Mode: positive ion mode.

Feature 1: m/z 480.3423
strong (>30%): 184.0722 480.3443 [C24H51NO6P+ (precursor)]
medium (5-30%): 104.1066 [C5H14NO+] 125.0003 166.0612 [C5H13NO3P+] 181.0262 [C5H10O5P+] 240.0983 [C8H19NO5P+] 339.2876 [C21H39O3+ loss of C3H12NO3P] 462.2964
weak (<5%): 340.2964
Result: Likely formula C24H50NO6P ([M+H]+, ion C24H51NO6P+). Class: Glycerophospholipids. Confidence 0.94. Observed at 473 s.

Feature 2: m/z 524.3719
strong (>30%): 184.0741 524.3718 [C26H55NO7P+ (precursor)]
medium (5-30%): 104.1076 [C5H14NO+] 124.9998 506.3591 [C26H53NO6P+ loss of H2O]
weak (<5%): 105.1105 166.0621 185.0757 341.3038
Result: [M+H]+ of LPC 18:0, C26H54NO7P (rule-based lipid annotation). Observed at 507 s.

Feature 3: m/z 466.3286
strong (>30%): 294.3148 [C20H40N+ loss of C3H9O6P] 466.3302 [C23H49NO6P+ (precursor)]
medium (5-30%): 98.9812 155.0096 [C3H8O5P+] 295.3232 312.3241 [C20H42NO+ loss of C3H7O5P] 313.3300 423.2878 [C21H44O6P+ loss of C2H5N] 425.3017 [C21H46O6P+ loss of C2H3N] 448.3170 [C23H47NO5P+ loss of H2O]
Result: Likely formula C23H48NO6P ([M+H]+, ion C23H49NO6P+). Confidence 0.96. Observed at 518 s.
Structure candidates for C23H48NO6P [M+H]+, most likely first: CCCCCCCCC=CCCCCCCCCNCCOP(=O)(O)OCC(O)CO (in silico), p=9%; not listed, p=91%

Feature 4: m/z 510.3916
strong (>30%): 184.0728 341.3047 [C21H41O3+ loss of C5H16NO3P] 510.3917 [C26H57NO6P+ (precursor)]
medium (5-30%): 104.1075 [C5H14NO+] 125.0018 166.0668 342.3041
weak (<5%): 173.0224 185.0799 449.2331
Result: Likely formula C26H56NO6P ([M+H]+, ion C26H57NO6P+). Class: Glycerophospholipids. Confidence 0.98. Observed at 520 s.

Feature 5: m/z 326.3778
strong (>30%): 326.3780 [C22H48N+ (precursor)]
medium (5-30%): 186.2206 [C12H28N+ loss of C10H20]
weak (<5%): 184.2051 [C12H26N+ loss of C10H22] 185.2104 187.2228
Result: Didecyl-dimethylammonium, CCCCCCCCCC[N+](C)(C)CCCCCCCCCC or a close isomer (C22H48N, [M]+). Class: Organonitrogen compounds. Confidence 0.96. Observed at 546 s.
Structure candidates for C22H48N [M]+, most likely first: Didecyl-dimethylammonium, CCCCCCCCCC[N+](C)(C)CCCCCCCCCC, p=96%; not listed, p=4%

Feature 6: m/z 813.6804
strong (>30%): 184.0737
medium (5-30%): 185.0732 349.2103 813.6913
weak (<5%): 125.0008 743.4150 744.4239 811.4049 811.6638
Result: Level 3: SM 42:2;O2 | C47H93N2O6P | [M+H]+. Sum composition; the individual chains are not resolved. Observed at 589 s.

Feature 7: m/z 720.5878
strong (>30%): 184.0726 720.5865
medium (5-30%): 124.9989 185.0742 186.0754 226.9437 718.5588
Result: [M+H]+ of PC O-32:0, C40H82NO7P (rule-based lipid annotation). Sum composition; the individual chains are not resolved. Observed at 590 s.

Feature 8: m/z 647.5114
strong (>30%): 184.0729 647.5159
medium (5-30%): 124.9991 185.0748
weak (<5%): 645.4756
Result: Likely formula C35H71N2O6P ([M+H]+, ion C35H72N2O6P+). Class: Sphingolipids. Confidence 0.99. Observed at 609 s.

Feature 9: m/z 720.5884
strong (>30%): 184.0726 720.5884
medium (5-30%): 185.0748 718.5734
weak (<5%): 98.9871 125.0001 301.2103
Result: Lipid: PC O-32:0 (C40H82NO7P, [M+H]+). Sum composition; the individual chains are not resolved. Observed at 621 s.

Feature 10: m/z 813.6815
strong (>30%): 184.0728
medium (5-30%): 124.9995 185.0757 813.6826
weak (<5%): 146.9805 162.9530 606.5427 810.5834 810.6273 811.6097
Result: Likely formula C47H93N2O6P ([M+H]+, ion C47H94N2O6P+). Class: Sphingolipids. Confidence 0.92. Observed at 621 s.

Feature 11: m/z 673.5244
strong (>30%): 184.0733
medium (5-30%): 185.0753 673.5249 [C37H74N2O6P+ (precursor)]
weak (<5%): 125.0013 264.2663 [C18H34N+]
Result: Likely formula C37H73N2O6P ([M+H]+, ion C37H74N2O6P+). Class: Sphingolipids. Confidence 0.97. Observed at 621 s.

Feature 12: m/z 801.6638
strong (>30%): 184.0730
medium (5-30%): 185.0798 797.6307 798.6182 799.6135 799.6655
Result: Not annotated. Observed at 629 s.

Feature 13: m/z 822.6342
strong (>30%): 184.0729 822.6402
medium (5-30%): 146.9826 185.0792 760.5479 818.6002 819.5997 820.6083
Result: Likely formula C48H88NO7P ([M+H]+, ion C48H89NO7P+). Class: Glycerophospholipids. Confidence 0.95. Observed at 629 s.

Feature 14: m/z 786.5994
strong (>30%): 184.0727
medium (5-30%): 185.0770 605.5579 [C36H78O4P+ loss of C8H7NO4] 606.5401 782.5686 783.5672 786.6039 [C44H85NO8P+ (precursor)]
weak (<5%): 784.5657
Result: Lipid: PC 36:2 (C44H84NO8P, [M+H]+). Sum composition; the individual chains are not resolved. Observed at 636 s.

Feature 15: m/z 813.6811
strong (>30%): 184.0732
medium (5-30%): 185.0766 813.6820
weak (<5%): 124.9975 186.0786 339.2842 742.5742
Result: [M+H]+ of SM 42:2;O2, C47H93N2O6P (rule-based lipid annotation). Only the total of carbons and double bonds is known. Observed at 652 s.

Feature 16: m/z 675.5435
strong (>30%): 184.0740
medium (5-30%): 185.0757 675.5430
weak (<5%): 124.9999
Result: Likely formula C37H75N2O6P ([M+H]+, ion C37H76N2O6P+). Class: Sphingolipids. Confidence 0.98. Observed at 670 s.

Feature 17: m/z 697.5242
strong (>30%): 514.4584 697.5245 [C37H75N2NaO6P+ (precursor)]
medium (5-30%): 146.9819 515.4623 638.4478 [C34H66NNaO6P+ loss of C3H9N] 639.4515
weak (<5%): 184.0728 474.4686 516.4658 640.4565
Result: Likely formula C37H75N2O6P ([M+Na]+, ion C37H75N2NaO6P+). Confidence 0.98. Observed at 670 s.

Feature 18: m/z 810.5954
strong (>30%): 184.0733
medium (5-30%): 146.9819 808.5887 810.5939
weak (<5%): 124.9995 185.0745 207.9951 626.5878 [C42H76NO2+ loss of C4H9O6P] 627.5251 806.5898
Result: Likely formula C46H84NO8P ([M+H]+, ion C46H85NO8P+). Confidence 0.93. Observed at 670 s.

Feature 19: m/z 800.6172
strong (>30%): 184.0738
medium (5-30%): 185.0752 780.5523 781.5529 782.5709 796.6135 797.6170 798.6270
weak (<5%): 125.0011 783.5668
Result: Likely formula C45H86NO8P ([M+H]+, ion C45H87NO8P+). Confidence 0.97. Observed at 670 s.

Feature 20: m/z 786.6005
strong (>30%): 184.0733
medium (5-30%): 185.0755 311.2526 605.5435 786.5994 [C44H85NO8P+ (precursor)]
weak (<5%): 146.9839 312.2700 [C22H34N+] 339.2851 603.5242 783.5748
Result: Composition C44H85NO8P+; not identified further. Confidence 0.98. Observed at 675 s.

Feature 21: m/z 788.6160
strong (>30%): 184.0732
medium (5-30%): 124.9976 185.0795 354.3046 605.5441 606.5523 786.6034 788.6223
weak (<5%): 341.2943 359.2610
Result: [M+H]+ of PC 36:1, C44H86NO8P (rule-based lipid annotation). Observed at 676 s.

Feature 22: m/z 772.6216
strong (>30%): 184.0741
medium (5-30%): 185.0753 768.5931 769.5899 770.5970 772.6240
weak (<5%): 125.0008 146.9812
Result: Likely formula C44H86NO7P ([M+H]+, ion C44H87NO7P+). Class: Glycerophospholipids. Confidence 0.97. Observed at 677 s.

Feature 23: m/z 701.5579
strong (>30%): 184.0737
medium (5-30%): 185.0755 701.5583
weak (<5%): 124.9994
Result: Level 3: SM 34:2;O2 | C39H77N2O6P | [M+H]+. Only the total of carbons and double bonds is known. Observed at 684 s.

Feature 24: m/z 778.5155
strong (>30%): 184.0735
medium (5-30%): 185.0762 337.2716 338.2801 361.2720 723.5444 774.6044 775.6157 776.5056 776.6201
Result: Unknown. Observed at 694 s.

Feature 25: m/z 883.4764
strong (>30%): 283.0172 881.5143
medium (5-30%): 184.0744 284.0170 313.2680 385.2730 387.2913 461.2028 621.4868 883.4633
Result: No confident match or formula. Observed at 697 s.

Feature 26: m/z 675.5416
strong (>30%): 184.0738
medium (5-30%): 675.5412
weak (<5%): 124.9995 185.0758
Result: Likely formula C37H75N2O6P ([M+H]+, ion C37H76N2O6P+). Class: Sphingolipids. Confidence 0.98. Observed at 700 s.

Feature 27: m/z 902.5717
strong (>30%): 625.5155 626.5187
medium (5-30%): 203.1778 [C15H23+] 283.0196 [C8H12O9P+] 286.9902 339.2883 [C21H39O3+] 340.2911 627.5253
weak (<5%): 119.0854 [C9H11+] 265.2514 [C18H33O+]
Result: Level 3: PI 38:5 | C47H81O13P | [M+NH4]+. Observed at 701 s.

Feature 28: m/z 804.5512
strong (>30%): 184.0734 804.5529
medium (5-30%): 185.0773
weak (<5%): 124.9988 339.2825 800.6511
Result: Fragments are those of a phosphatidylcholine. Mass fits PC 38:7, C46H78NO8P, as [M+H]+. Only the total of carbons and double bonds is known. Observed at 709 s.

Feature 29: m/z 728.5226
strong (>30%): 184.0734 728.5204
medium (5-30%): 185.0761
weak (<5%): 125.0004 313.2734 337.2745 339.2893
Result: phosphatidylcholine; PC 32:3; C40H74NO8P; [M+H]+. Observed at 710 s.

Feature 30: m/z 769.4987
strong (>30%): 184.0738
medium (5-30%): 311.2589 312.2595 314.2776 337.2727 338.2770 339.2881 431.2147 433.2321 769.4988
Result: Unassigned. Observed at 711 s.

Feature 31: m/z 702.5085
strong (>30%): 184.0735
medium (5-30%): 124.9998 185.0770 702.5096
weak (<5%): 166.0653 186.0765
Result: Fragments are those of a phosphatidylcholine. Mass fits PC 30:2, C38H72NO8P, as [M+H]+. Sum composition; the individual chains are not resolved. Observed at 712 s.

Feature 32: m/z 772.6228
strong (>30%): 184.0744 772.6209 [C44H87NO7P+ (precursor)]
medium (5-30%): 337.2735 [C21H37O3+] 339.2894 [C21H39O3+]
weak (<5%): 125.0001 185.0770 338.2767 340.2930 769.4972 770.5026
Result: ether phosphatidylcholine; PC O-36:2; C44H86NO7P; [M+H]+. Observed at 715 s.

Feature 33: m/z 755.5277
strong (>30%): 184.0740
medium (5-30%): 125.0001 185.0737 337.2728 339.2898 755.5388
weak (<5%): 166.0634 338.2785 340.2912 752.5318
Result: Unassigned. Observed at 715 s.

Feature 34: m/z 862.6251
strong (>30%): 264.2694 [C18H34N+] 520.5078 [C34H66NO2+]
medium (5-30%): 252.2683 [C17H34N+] 265.2719 282.2798 [C18H36NO+] 521.5099 538.5192 [C34H68NO3+] 844.6114 [C46H86NO12+ loss of H2O] 845.6168 862.6222 [C46H88NO13+ (precursor)]
Result: Hex2Cer 18:1;O2/16:0, C46H87NO13, [M+H]+ (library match). Double-bond positions are not determined. Observed at 717 s.

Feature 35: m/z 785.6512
strong (>30%): 184.0732 599.5034
medium (5-30%): 313.2740 337.2728 339.2862 [C21H39O3+] 600.5033 785.6495 [C45H90N2O6P+ (precursor)]
weak (<5%): 185.0762 203.1805 [C15H23+] 367.2827
Result: Lipid: SM 40:2;O2 (C45H89N2O6P, [M+H]+). Observed at 719 s.

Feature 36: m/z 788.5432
strong (>30%): 184.0728 337.2733 [C21H37O3+] 339.2895 [C21H39O3+] 599.5037 [C39H67O4+ loss of C3H12NO6P] 600.5058
medium (5-30%): 313.2738 [C19H37O3+] 314.2755 340.2922 601.5087 737.5093
Result: Composition C42H79NO10P+; not identified further. Class: Glycerophospholipids. Confidence 0.95. Observed at 720 s.

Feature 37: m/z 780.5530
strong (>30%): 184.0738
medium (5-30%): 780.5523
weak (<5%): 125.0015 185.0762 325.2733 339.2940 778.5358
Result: Fragments are those of a phosphatidylcholine. Mass fits PC 36:5, C44H78NO8P, as [M+H]+. Observed at 723 s.

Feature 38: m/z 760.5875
strong (>30%): 184.0728 575.5022 [C37H67O4+ loss of C5H16NO4P]
medium (5-30%): 185.0757 313.2743 [C19H37O3+] 337.2749 [C21H37O3+] 576.5066 760.5886 [C42H83NO8P+ (precursor)]
weak (<5%): 109.1022 125.0014 758.5932
Result: Level 3: PC 34:1 | C42H82NO8P | [M+H]+. Observed at 726 s.

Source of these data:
Organism or sample type: Homo sapiens
Acquired on: maXis
Preparation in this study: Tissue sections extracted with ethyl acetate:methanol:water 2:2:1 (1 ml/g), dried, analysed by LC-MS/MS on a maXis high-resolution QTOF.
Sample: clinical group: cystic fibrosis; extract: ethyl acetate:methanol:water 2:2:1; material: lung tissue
Study: Cystic Fibrosis Human lung tissue
Accession: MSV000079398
